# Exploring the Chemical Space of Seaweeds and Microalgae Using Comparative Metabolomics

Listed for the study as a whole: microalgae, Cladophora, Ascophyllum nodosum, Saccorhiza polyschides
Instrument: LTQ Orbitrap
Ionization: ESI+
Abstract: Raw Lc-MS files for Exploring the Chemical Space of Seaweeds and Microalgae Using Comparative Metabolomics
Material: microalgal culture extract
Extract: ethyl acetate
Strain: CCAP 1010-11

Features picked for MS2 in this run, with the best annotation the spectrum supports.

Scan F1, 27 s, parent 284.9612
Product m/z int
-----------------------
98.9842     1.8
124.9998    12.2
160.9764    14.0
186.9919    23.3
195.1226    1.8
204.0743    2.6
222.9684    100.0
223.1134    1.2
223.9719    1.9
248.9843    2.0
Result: C6H12Cl3O4P, seen as [M+H]+. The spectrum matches Tris(2-chloroethyl) phosphate, O=P(OCCCl)(OCCCl)OCCCl (MSI level 2). (Organic acids and derivatives / Organic phosphoric acids and derivatives).
Assigned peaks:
- m/z 248.9843 C6H12Cl2O4P+

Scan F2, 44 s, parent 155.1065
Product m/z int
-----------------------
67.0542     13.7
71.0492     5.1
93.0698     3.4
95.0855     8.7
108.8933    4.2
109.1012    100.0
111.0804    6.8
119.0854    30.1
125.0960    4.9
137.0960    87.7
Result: The ion is C9H15O2+. (p = 1.00).
Assigned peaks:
- m/z 67.0542 C5H7+
- m/z 71.0492 C4H7O+
- m/z 95.0855 C7H11+
- m/z 109.1012 C8H13+
- m/z 111.0804 C7H11O+
- m/z 119.0854 C9H11+
- m/z 125.0960 C8H13O+
- m/z 137.0960 C9H13O+

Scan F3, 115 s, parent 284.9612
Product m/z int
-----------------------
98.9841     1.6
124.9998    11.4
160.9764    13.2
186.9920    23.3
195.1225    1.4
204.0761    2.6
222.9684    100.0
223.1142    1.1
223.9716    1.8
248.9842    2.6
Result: Level 2: Tris(2-chloroethyl) phosphate | C6H12Cl3O4P | [M+H]+ | O=P(OCCCl)(OCCCl)OCCCl. Belongs to Organic acids and derivatives / Organic phosphoric acids and derivatives.
Assigned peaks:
- m/z 248.9842 C6H12Cl2O4P+

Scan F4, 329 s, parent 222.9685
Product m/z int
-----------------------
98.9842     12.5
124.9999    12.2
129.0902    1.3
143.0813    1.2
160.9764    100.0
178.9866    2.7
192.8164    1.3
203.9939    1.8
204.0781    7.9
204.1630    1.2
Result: The ion is C4H10Cl2O4P+. Possibly formed in the source. (p = 0.95)

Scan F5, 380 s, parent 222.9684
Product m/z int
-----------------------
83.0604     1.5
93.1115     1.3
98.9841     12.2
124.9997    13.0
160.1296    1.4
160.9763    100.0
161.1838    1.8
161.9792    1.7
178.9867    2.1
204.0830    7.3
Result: The ion is C4H10Cl2O4P+. Possibly formed in the source. (p = 0.95)

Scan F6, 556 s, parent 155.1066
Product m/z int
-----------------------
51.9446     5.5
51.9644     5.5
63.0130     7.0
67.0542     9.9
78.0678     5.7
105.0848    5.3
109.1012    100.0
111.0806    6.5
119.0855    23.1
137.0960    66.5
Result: The ion is C9H15O2+. (p = 1.00).
Assigned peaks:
- m/z 67.0542 C5H7+
- m/z 109.1012 C8H13+
- m/z 111.0806 C7H11O+
- m/z 119.0855 C9H11+
- m/z 137.0960 C9H13O+

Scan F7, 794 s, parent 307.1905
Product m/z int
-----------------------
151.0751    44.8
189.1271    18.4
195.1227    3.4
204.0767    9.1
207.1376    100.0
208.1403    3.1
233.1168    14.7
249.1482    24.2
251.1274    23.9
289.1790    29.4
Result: The ion is C18H27O4+. (p = 0.97).
Assigned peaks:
- m/z 151.0751 C9H11O2+
- m/z 189.1271 C13H17O+
- m/z 207.1376 C13H19O2+
- m/z 233.1168 C14H17O3+
- m/z 249.1482 C15H21O3+
- m/z 251.1274 C14H19O4+
- m/z 289.1790 C18H25O3+

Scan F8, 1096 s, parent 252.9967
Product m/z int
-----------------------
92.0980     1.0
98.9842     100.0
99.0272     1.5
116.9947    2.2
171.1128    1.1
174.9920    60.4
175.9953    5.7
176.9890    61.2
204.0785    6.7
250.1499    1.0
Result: No annotation.

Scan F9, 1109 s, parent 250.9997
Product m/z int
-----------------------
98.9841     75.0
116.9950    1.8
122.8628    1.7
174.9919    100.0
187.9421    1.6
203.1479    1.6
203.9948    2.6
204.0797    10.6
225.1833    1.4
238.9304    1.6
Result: The ion is C6H14Cl2O4P+. Possibly formed in the source. (p = 0.97)

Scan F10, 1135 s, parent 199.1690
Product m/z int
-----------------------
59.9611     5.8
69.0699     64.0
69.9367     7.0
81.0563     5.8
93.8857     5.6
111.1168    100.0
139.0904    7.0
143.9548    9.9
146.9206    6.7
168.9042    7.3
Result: The ion is C12H23O2+. (p = 0.92).
Assigned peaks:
- m/z 69.0699 C5H9+
- m/z 111.1168 C8H15+

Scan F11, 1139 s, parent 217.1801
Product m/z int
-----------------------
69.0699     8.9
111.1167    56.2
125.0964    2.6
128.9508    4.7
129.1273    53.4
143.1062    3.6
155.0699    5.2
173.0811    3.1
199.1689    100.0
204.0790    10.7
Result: Likely formula C12H24O3 ([M+H]+, ion C12H25O3+). (p = 0.99).
Chance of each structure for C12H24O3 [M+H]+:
- CC(C)C(=O)OCC(C)(C)C(O)C(C)C (0.10)
- 3-hydroxy-2,4,4-trimethylpentyl 2-methylpropanoate, CC(C)C(=O)OCC(C)C(O)C(C)(C)C (0.03)
- not listed (0.87)
Assigned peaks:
- m/z 69.0699 C5H9+
- m/z 111.1167 C8H15+
- m/z 129.1273 C8H17O+
- m/z 199.1689 C12H23O2+

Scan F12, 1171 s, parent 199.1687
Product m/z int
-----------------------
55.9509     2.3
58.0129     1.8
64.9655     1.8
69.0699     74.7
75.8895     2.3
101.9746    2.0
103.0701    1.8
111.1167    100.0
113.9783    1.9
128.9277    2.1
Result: The ion is C12H23O2+. (p = 0.92).
Assigned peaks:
- m/z 69.0699 C5H9+
- m/z 111.1167 C8H15+

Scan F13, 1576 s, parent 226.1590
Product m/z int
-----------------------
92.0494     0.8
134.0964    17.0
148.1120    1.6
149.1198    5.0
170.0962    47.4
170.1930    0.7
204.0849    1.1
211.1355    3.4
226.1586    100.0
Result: The ion is C16H20N+. Likely class: Benzene and substituted derivatives. (p = 1.00).
Assigned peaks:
- m/z 134.0964 C9H12N+
- m/z 149.1198 C10H15N+•
- m/z 170.0962 C12H12N+
- m/z 226.1586 C16H20N+ (precursor)
